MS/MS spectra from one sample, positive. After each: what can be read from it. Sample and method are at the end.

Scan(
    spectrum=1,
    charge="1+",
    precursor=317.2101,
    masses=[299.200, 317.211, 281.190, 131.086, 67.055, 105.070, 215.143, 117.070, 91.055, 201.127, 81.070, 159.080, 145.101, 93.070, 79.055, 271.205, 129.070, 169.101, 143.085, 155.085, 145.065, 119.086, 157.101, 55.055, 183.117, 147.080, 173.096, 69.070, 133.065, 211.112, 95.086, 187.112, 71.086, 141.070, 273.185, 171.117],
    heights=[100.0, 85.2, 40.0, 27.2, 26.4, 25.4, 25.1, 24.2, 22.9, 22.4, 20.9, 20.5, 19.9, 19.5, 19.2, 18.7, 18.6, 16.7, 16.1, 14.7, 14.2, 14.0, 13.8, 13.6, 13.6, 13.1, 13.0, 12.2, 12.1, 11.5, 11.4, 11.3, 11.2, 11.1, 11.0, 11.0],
    label=["C20H27O2+ loss of H2O", "precursor", "C20H25O+ loss of 2 H2O", "C10H11+", "C5H7+", "C8H9+", "C15H19O+", "C9H9+", "C7H7+", "C14H17O+", "C6H9+", "C11H11O+", "C11H13+", "C7H9+", "C6H7+", "C19H27O+ loss of CH2O2", "C10H9+", "C13H13+", "C11H11+", "C12H11+", "C10H9O+", "C9H11+", "C12H13+", "C4H7+", "C14H15+", "C10H11O+", "C12H13O+", "C5H9+", "C9H9O+", "", "C7H11+", "C13H15O+", "C5H11+", "C11H9+", "C18H25O2+ loss of C2H4O", "C13H15+"]
)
Composition C20H29O3+; not identified further. Confidence 1.00. Observed at 157 s.

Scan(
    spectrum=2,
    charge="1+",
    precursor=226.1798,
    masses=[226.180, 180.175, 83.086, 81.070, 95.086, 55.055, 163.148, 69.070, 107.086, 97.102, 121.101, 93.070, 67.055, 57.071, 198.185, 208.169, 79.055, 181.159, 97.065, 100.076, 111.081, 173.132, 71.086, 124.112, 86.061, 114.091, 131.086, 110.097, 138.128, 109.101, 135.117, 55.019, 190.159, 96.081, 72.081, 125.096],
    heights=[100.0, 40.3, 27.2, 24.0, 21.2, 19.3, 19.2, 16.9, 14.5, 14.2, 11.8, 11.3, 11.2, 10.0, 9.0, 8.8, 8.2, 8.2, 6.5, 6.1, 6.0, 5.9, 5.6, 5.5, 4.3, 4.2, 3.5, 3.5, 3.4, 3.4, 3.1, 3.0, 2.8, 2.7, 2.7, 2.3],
    label=["precursor", "C12H22N+ loss of CH2O2", "C6H11+", "C6H9+", "C7H11+", "C4H7+", "C12H19+ loss of CH5NO2", "C5H9+", "C8H11+", "C7H13+", "C9H13+", "C7H9+", "C5H7+", "C4H9+", "", "", "C6H7+", "C12H21O+ loss of CH3NO", "C6H9O+", "C5H10NO+", "C7H11O+", "", "C5H11+", "C8H14N+", "", "C6H12NO+", "", "C7H12N+", "C9H16N+ loss of C4H8O2", "C8H13+", "C10H15+ loss of C3H9NO2", "C3H3O+", "", "C6H10N+", "C4H10N+", "C8H13O+"]
)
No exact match. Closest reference: FA 13:1;O2 ([M+H-H2O]+ 227.1642), shifted by -0.9840 (+HN -O). 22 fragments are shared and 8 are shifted. Ion formula C13H24NO2+. Reads as O replaced by NH (such as acid to amide). The link is tentative. Observed at 155 s.

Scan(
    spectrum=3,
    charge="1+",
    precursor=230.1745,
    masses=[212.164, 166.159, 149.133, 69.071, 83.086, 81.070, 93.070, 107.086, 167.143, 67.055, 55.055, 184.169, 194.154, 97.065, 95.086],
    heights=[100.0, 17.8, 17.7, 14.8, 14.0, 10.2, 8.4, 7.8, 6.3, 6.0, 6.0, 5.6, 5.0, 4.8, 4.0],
    label=["C12H22NO2+ loss of H2O", "C11H20N+ loss of CH2O2 + H2O", "C11H17+ loss of CH7NO3", "C5H9+", "C6H11+", "C6H9+", "C7H9+", "C8H11+", "C11H19O+ loss of CH5NO2", "C5H7+", "C4H7+", "C11H22NO+ loss of CH2O2", "C12H20NO+ loss of 2 H2O", "C6H9O+", "C7H11+"]
)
C12H24NO3+; most likely C12H23NO3 as [M+H]+. No structure assigned. Likely class: Fatty Acyls. Confidence 0.97. Observed at 151 s.
Candidates for C12H23NO3 [M+H]+, with the chance of each: 12-amino-12-oxododecanoic acid, NC(=O)CCCCCCCCCCC(=O)O (in silico): 21%; something else: 79%

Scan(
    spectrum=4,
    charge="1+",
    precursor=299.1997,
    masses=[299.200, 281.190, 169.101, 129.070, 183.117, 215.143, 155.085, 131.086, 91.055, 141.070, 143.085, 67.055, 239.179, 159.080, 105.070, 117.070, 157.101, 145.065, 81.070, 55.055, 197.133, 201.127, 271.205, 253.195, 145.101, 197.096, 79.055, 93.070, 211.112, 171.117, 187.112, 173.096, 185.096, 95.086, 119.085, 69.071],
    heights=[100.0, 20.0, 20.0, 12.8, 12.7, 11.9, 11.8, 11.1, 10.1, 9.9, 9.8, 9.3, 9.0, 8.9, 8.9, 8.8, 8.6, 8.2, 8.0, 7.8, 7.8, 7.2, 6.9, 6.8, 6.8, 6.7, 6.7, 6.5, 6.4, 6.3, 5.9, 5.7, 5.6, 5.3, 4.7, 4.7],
    label=["precursor", "C20H25O+ loss of H2O", "C13H13+", "C10H9+", "C14H15+", "C15H19O+ loss of C5H8O", "C12H11+", "C10H11+", "C7H7+", "C11H9+", "C11H11+", "C5H7+", "", "C11H11O+", "C8H9+", "C9H9+", "C12H13+", "C10H9O+", "C6H9+", "C4H7+", "C15H17+", "C14H17O+ loss of C6H10O", "C19H27O+ loss of CO", "C19H25+ loss of CH2O2", "C11H13+", "C14H13O+", "C6H7+", "C7H9+", "C15H15O+ loss of C5H12O", "C13H15+", "C13H15O+", "C12H13O+", "C13H13O+", "C7H11+", "C9H11+", "C5H9+"]
)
Composition C20H27O2+; not identified further. Confidence 1.00. Observed at 158 s.

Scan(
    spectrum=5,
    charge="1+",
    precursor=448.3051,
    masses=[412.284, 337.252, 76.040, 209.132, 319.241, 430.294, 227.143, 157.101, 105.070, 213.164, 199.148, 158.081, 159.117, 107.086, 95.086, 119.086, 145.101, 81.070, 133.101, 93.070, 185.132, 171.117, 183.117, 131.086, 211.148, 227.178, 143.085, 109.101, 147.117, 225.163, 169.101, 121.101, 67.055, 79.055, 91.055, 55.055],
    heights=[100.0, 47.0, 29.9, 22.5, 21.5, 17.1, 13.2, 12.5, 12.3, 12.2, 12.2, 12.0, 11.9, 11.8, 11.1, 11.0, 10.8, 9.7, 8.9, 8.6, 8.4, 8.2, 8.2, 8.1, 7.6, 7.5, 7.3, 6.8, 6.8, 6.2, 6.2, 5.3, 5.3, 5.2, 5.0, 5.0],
    label=["C26H38NO3+ loss of 2 H2O", "C24H33O+", "C2H6NO2+", "C16H17+", "C24H31+", "C26H40NO4+ loss of H2O", "C16H19O+", "C12H13+", "C8H9+", "C16H21+", "C15H19+", "C7H12NO3+", "C12H15+", "C8H11+", "C7H11+", "C9H11+", "C11H13+", "C6H9+", "C10H13+", "C7H9+", "C14H17+", "C13H15+", "C14H15+", "C10H11+", "C16H19+", "", "C11H11+", "C8H13+", "C11H15+", "C17H21+", "C13H13+", "C9H13+", "C5H7+", "C6H7+", "C7H7+", "C4H7+"]
)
Composition C26H42NO5+; not identified further. Confidence 1.00. Observed at 154 s.

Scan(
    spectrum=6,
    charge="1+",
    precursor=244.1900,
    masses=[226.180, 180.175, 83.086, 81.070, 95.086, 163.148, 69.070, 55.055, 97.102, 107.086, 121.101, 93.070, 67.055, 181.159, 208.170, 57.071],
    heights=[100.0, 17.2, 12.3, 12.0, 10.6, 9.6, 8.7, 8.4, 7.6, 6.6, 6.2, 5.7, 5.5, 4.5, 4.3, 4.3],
    label=["C13H24NO2+ loss of H2O", "C12H22N+ loss of CH2O2 + H2O", "C6H11+", "C6H9+", "C7H11+", "C12H19+ loss of CH7NO3", "C5H9+", "C4H7+", "C7H13+", "C8H11+", "C9H13+", "C7H9+", "C5H7+", "C12H21O+ loss of CH5NO2", "C13H22NO+ loss of 2 H2O", "C4H9+"]
)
C13H26NO3+; most likely C13H25NO3 as [M+H]+. No structure assigned. Confidence 0.99. Observed at 155 s.
Candidates for C13H25NO3 [M+H]+, with the chance of each: 13-amino-13-oxotridecanoic acid, NC(=O)CCCCCCCCCCCC(=O)O (in silico): 21%; something else: 79%

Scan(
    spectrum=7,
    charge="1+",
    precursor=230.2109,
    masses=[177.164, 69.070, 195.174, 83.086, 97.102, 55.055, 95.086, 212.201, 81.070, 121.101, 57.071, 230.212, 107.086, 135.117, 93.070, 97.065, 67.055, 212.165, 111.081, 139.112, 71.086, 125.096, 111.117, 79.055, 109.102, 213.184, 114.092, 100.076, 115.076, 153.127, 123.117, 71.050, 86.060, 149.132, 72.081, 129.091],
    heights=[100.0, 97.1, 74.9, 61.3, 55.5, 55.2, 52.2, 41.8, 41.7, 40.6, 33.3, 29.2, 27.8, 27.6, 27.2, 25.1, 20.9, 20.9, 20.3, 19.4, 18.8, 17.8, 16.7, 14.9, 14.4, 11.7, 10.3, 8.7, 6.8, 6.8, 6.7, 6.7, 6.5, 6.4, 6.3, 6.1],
    label=["C13H21+ loss of 2 H2O + NH3", "C5H9+", "C13H23O+ loss of H2O + NH3", "C6H11+", "C7H13+", "C4H7+", "C7H11+", "C13H26NO+ loss of H2O", "C6H9+", "C9H13+", "C4H9+", "precursor", "C8H11+", "C10H15+ loss of C3H13NO2", "C7H9+", "C6H9O+", "C5H7+", "", "C7H11O+", "", "C5H11+", "C8H13O+", "C8H15+", "C6H7+", "C8H13+", "", "C6H12NO+", "C5H10NO+", "C6H11O2+", "C10H17O+ loss of C3H11NO", "C9H15+", "C4H7O+", "C4H8NO+", "C11H17+ loss of C2H11NO2", "C4H10N+", "C7H13O2+"]
)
C13H28NO2+; most likely C13H27NO2 as [M+H]+. No structure assigned. Confidence 0.82. Observed at 157 s.
Candidates for C13H27NO2 [M+H]+, with the chance of each: NC(=O)CCCCCCCCCCCCO (in silico): 7%; 13-amino-tridecanoic acid, NCCCCCCCCCCCCC(=O)O: 5%; 12-aminotridecanoic acid, CC(N)CCCCCCCCCCC(=O)O: 5%; something else: 83%

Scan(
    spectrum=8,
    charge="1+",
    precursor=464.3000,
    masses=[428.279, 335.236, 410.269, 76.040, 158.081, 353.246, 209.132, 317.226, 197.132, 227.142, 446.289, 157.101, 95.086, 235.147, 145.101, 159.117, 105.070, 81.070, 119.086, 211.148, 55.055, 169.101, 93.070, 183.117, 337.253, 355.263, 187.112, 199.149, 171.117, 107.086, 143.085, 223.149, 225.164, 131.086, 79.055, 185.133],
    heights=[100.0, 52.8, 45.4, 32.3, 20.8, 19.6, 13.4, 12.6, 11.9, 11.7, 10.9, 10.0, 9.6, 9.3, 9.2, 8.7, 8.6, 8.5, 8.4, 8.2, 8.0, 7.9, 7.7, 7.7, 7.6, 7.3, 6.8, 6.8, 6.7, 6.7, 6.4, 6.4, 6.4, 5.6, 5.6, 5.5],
    label=["C26H38NO4+ loss of 2 H2O", "C24H31O+", "C26H36NO3+ loss of 3 H2O", "C2H6NO2+", "C7H12NO3+", "", "C16H17+", "C24H29+", "C15H17+", "", "C26H40NO5+ loss of H2O", "C12H13+", "C7H11+", "", "C11H13+", "C12H15+", "C8H9+", "C6H9+", "C9H11+", "C16H19+", "C4H7+", "C13H13+", "C7H9+", "C14H15+", "C24H33O+", "", "", "C15H19+", "C13H15+", "C8H11+", "C11H11+", "C17H19+", "C17H21+", "C10H11+", "C6H7+", "C14H17+"]
)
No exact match. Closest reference: glycocholic acid, CC(CCC(=O)NCC(=O)O)C1CCC2C3C(O)CC4CC(O)CCC4(C)C3CC(O)C12C ([M+H]+ 466.3163), shifted by -2.0157 (-H2). (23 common, 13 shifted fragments) Formula C26H41NO6, [M+H]+. Most simply two fewer hydrogens (one more ring or double bond), position undetermined. Treat the relationship as a lead only. Observed at 154 s.

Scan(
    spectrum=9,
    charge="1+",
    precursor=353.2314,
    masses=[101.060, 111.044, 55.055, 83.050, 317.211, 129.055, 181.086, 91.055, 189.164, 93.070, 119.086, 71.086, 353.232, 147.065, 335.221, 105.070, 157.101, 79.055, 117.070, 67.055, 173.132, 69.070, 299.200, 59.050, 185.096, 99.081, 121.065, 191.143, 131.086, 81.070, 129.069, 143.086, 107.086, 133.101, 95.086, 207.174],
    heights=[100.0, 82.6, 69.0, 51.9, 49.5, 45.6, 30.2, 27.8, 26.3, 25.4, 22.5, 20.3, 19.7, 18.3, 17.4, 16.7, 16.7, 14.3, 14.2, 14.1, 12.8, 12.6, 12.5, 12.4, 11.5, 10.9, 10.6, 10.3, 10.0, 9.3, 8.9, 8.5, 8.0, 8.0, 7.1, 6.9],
    label=["C5H9O2+", "C6H7O2+", "C4H7+", "C5H7O+", "C20H29O3+ loss of 2 H2O", "C6H9O3+", "C10H13O3+", "C7H7+", "C14H21+", "C7H9+", "C9H11+", "C5H11+", "precursor", "C6H11O4+", "C20H31O4+ loss of H2O", "C8H9+", "C12H13+", "C6H7+", "C9H9+", "C5H7+", "C13H17+", "C5H9+", "C20H27O2+ loss of 3 H2O", "C3H7O+", "C13H13O+", "C6H11O+", "C8H9O+", "C13H19O+", "C10H11+", "C6H9+", "", "C11H11+", "C8H11+", "C10H13+", "C7H11+", "C14H23O+"]
)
Composition C20H33O5+; not identified further. Confidence 1.00. Observed at 149 s.

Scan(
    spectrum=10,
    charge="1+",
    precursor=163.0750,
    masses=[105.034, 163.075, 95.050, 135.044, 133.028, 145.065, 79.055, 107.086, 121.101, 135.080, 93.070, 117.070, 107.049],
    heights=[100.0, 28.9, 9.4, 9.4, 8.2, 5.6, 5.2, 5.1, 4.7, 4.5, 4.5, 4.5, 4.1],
    label=["C7H5O+ loss of C3H6O", "precursor", "C6H7O+ loss of C4H4O", "C8H7O2+ loss of C2H4", "C8H5O2+ loss of C2H6", "C10H9O+ loss of H2O", "C6H7+ loss of C4H4O2", "C8H11+ loss of C2O2", "", "C9H11O+ loss of CO", "C7H9+ loss of C3H2O2", "C9H9+ loss of CH2O2", "C7H7O+ loss of C3H4O"]
)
Composition C10H11O2+; not identified further. Confidence 1.00. Observed at 159 s.

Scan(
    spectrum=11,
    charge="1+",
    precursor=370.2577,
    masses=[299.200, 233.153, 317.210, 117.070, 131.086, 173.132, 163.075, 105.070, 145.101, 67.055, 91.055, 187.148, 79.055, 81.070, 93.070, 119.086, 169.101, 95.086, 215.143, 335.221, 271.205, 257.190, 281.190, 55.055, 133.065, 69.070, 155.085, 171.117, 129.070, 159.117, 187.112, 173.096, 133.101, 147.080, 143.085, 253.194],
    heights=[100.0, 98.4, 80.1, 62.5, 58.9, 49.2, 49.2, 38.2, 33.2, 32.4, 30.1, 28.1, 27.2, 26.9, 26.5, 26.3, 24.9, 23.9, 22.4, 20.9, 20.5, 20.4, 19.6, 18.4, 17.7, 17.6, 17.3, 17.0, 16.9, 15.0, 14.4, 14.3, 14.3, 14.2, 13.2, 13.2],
    label=["C20H27O2+ loss of H9NO3", "", "C20H29O3+ loss of 2 H2O + NH3", "C9H9+", "C10H11+", "C13H17+", "C10H11O2+", "C8H9+", "C11H13+", "C5H7+", "C7H7+", "C14H19+", "C6H7+", "C6H9+", "C7H9+", "C9H11+", "C13H13+", "C7H11+", "", "C20H31O4+ loss of H2O + NH3", "C19H27O+ loss of CH9NO4", "C18H25O+", "C20H25O+ loss of H11NO4", "C4H7+", "C9H9O+", "C5H9+", "C12H11+", "C13H15+", "C10H9+", "C12H15+", "C13H15O+", "C12H13O+", "C10H13+", "C10H11O+", "C11H11+", ""]
)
Prostaglandin E2, CCCCCC(O)C=CC1C(O)CC(=O)C1CC=CCCCC(=O)O or a close isomer (C20H32O5, [M+NH4]+). Confidence 0.90. Observed at 158 s.
Candidates for C20H32O5 [M+NH4]+, with the chance of each: Prostaglandin E2, CCCCCC(O)C=CC1C(O)CC(=O)C1CC=CCCCC(=O)O: 34%; PGI2, CCCCCC(O)C=CC1C(O)CC2OC(=CCCCC(=O)O)CC21: 6%; CCCCCC=CCC(O)C=CC1C(=O)CC(O)C1CCCC(=O)O: 6%; CCCCC(O)CC=CC1C(O)CC(=O)C1CC=CCCCC(=O)O: 4%; CCCCCC(O)C=CC1C(O)CC2OCC(=CCCCC(=O)O)C21: 3%; something else: 47%

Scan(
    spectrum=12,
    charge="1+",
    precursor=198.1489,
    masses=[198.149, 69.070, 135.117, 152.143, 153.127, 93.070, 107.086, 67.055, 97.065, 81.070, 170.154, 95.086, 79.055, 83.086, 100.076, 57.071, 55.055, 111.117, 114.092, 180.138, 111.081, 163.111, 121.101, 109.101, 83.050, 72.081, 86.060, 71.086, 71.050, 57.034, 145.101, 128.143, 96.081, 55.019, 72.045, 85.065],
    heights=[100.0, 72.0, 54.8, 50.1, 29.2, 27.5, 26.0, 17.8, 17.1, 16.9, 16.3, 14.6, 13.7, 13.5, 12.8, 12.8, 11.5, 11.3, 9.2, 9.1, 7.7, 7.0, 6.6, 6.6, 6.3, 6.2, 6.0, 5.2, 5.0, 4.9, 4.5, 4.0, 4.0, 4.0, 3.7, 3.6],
    label=["precursor", "C5H9+", "C10H15+ loss of CH5NO2", "C10H18N+ loss of CH2O2", "C10H17O+ loss of CH3NO", "C7H9+", "C8H11+ loss of C3H9NO2", "C5H7+", "C6H9O+", "C6H9+", "C10H20NO+ loss of CO", "C7H11+", "C6H7+", "C6H11+", "C5H10NO+ loss of C6H10O", "C4H9+", "C4H7+", "C8H15+ loss of C3H5NO2", "C6H12NO+ loss of C5H8O", "C11H18NO+ loss of H2O", "C7H11O+ loss of C4H9NO", "C11H15O+ loss of H2O + NH3", "C9H13+ loss of C2H7NO2", "C8H13+ loss of C3H7NO2", "C5H7O+", "C4H10N+", "C4H8NO+", "C5H11+", "C4H7O+", "C3H5O+", "C11H13+ loss of 2 H2O + NH3", "C8H18N+ loss of C3H2O2", "C6H10N+", "C3H3O+", "C3H6NO+", "C5H9O+"]
)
Composition C11H20NO2+; not identified further. Confidence 1.00. Observed at 147 s.

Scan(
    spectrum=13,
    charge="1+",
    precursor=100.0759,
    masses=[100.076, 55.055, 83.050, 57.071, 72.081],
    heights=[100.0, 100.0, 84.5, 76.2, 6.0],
    label=["precursor", "C4H7+ loss of CH3NO", "C5H7O+ loss of NH3", "C4H9+ loss of HNCO", "C4H10N+ loss of CO"]
)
Composition C5H10NO+; not identified further. Confidence 1.00. Observed at 150 s.

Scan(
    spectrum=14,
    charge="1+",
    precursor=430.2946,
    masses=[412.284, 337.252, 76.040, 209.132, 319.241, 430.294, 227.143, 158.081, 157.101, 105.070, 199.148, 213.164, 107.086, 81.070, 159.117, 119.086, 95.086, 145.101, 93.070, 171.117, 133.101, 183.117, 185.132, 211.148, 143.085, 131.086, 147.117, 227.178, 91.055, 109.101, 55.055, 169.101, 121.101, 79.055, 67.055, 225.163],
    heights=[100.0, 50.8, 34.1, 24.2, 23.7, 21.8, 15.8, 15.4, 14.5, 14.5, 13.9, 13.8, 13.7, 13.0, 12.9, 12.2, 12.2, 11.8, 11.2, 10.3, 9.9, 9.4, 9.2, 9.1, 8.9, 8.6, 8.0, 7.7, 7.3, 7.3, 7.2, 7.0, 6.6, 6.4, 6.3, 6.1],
    label=["C26H38NO3+ loss of H2O", "C24H33O+ loss of C2H7NO3", "C2H6NO2+", "C16H17+", "C24H31+", "precursor", "C16H19O+", "C7H12NO3+", "C12H13+", "C8H9+", "C15H19+", "C16H21+", "C8H11+", "C6H9+", "C12H15+", "C9H11+", "C7H11+", "C11H13+", "C7H9+", "C13H15+", "C10H13+", "C14H15+", "C14H17+", "C16H19+", "C11H11+", "C10H11+", "C11H15+", "", "C7H7+", "C8H13+", "C4H7+", "C13H13+", "C9H13+", "C6H7+", "C5H7+", "C17H21+"]
)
Composition C26H40NO4+; not identified further. Confidence 1.00. Observed at 155 s.

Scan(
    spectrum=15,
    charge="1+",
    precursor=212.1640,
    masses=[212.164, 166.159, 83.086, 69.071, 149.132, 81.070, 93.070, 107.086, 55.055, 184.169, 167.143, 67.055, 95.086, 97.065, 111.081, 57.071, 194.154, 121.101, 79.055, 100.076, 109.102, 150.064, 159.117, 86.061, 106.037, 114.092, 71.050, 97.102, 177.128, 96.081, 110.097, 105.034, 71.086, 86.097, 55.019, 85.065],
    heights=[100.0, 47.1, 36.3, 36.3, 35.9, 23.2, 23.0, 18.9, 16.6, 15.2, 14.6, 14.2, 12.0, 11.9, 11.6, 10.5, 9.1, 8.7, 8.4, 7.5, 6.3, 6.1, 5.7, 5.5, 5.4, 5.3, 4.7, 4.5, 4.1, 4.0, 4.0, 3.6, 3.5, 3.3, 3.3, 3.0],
    label=["precursor", "C11H20N+ loss of CH2O2", "C6H11+", "C5H9+", "C11H17+ loss of CH5NO2", "C6H9+", "C7H9+", "C8H11+", "C4H7+", "", "C11H19O+ loss of CH3NO", "C5H7+", "C7H11+", "C6H9O+", "C7H11O+", "C4H9+", "", "C9H13+ loss of C3H9NO2", "C6H7+", "", "C8H13+", "", "C12H15+ loss of 2 H2O + NH3", "", "", "C6H12NO+ loss of C6H10O", "C4H7O+", "C7H13+", "", "C6H10N+", "C7H12N+", "", "C5H11+", "", "", "C5H9O+"]
)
Level 3: related to the [M+H-H2O]+ ion of Dodecanedioic acid, O=C(O)CCCCCCCCCCC(=O)O, with +HN -O (-0.9840 Da). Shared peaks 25, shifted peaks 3. That gives C12H22NO2+. The formula is firmer than the structure. Observed at 151 s.

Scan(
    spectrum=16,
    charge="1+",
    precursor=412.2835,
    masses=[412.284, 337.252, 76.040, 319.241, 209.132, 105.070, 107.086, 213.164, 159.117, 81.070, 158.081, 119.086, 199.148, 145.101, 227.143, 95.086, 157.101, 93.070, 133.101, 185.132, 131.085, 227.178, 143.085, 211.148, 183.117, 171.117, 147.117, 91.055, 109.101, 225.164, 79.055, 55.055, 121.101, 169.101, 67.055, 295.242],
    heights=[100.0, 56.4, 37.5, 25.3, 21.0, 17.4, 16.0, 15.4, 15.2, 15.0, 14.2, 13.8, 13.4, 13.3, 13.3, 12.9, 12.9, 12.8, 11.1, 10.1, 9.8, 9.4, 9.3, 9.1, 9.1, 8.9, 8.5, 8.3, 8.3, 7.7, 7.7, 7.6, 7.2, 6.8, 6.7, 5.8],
    label=["precursor", "C24H33O+ loss of C2H5NO2", "C2H6NO2+", "C24H31+ loss of C2H7NO3", "C16H17+", "C8H9+", "C8H11+", "C16H21+", "C12H15+", "C6H9+", "C7H12NO3+", "C9H11+", "C15H19+", "C11H13+", "C16H19O+", "C7H11+", "C12H13+", "C7H9+", "C10H13+", "C14H17+", "C10H11+", "", "C11H11+", "C16H19+", "C14H15+", "C13H15+", "C11H15+", "C7H7+", "C8H13+", "C17H21+", "C6H7+", "C4H7+", "C9H13+", "C13H13+", "C5H7+", "C22H31+"]
)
Composition C26H38NO3+; not identified further. Confidence 0.99. Observed at 155 s.

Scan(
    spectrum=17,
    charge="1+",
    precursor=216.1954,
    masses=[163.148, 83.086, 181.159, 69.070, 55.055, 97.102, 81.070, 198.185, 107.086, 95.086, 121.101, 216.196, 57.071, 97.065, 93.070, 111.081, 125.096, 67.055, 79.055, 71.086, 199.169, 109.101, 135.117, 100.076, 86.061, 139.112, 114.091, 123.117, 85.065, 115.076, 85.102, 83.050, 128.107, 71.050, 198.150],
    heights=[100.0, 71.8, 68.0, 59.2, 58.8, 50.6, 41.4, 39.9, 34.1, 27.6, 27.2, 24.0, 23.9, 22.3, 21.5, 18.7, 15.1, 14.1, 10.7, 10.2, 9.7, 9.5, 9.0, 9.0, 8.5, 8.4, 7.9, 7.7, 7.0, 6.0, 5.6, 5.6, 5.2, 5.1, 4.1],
    label=["C12H19+ loss of 2 H2O + NH3", "C6H11+", "C12H21O+ loss of H2O + NH3", "C5H9+", "C4H7+", "C7H13+", "C6H9+", "C12H24NO+ loss of H2O", "C8H11+", "C7H11+", "C9H13+ loss of C3H13NO2", "precursor", "C4H9+", "C6H9O+", "C7H9+", "C7H11O+", "", "C5H7+", "C6H7+", "C5H11+", "C12H23O2+ loss of NH3", "C8H13+", "C10H15+ loss of C2H11NO2", "C5H10NO+", "C4H8NO+", "C9H15O+ loss of C3H11NO", "C6H12NO+", "C9H15+ loss of C3H11NO2", "C5H9O+", "C6H11O2+", "C6H13+", "C5H7O+", "C7H14NO+ loss of C5H12O", "C4H7O+", ""]
)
Composition C12H26NO2+; not identified further. Confidence 1.00. Observed at 152 s.

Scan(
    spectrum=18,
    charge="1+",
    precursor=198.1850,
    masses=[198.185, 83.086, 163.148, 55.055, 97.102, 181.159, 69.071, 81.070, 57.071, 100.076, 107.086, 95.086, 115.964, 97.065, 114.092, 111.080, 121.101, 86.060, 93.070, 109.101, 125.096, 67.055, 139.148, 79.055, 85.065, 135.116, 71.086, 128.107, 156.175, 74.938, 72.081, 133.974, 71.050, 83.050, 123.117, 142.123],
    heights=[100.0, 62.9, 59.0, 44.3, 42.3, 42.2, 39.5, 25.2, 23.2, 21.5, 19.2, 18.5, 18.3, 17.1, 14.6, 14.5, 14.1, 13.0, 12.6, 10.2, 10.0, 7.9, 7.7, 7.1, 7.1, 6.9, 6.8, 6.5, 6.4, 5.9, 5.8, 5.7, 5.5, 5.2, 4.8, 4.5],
    label=["precursor", "C6H11+", "C12H19+ loss of H2O + NH3", "C4H7+", "C7H13+", "C12H21O+ loss of NH3", "C5H9+", "C6H9+", "C4H9+", "C5H10NO+ loss of C7H14", "C8H11+ loss of C4H13NO", "C7H11+", "", "C6H9O+", "C6H12NO+ loss of C6H12", "C7H11O+ loss of C5H13N", "C9H13+ loss of C3H11NO", "C4H8NO+", "C7H9+", "C8H13+ loss of C4H11NO", "C8H13O+ loss of C4H11N", "C5H7+", "C10H19+ loss of C2H5NO", "C6H7+", "C5H9O+", "C10H15+ loss of C2H9NO", "C5H11+", "C7H14NO+ loss of C5H10", "C10H22N+ loss of C2H2O", "", "C4H10N+", "", "C4H7O+", "C5H7O+", "C9H15+ loss of C3H9NO", "C8H16NO+ loss of C4H8"]
)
Composition C12H24NO+; not identified further. Confidence 1.00. Observed at 156 s.

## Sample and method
Organism: Golden Syrian hamster
Mass spectrometer: Q Exactive Plus
Sample metadata: material: gut; treatment: antibiotics; method: C8 column, positive mode, Q Exactive Plus; health: uninfected
Data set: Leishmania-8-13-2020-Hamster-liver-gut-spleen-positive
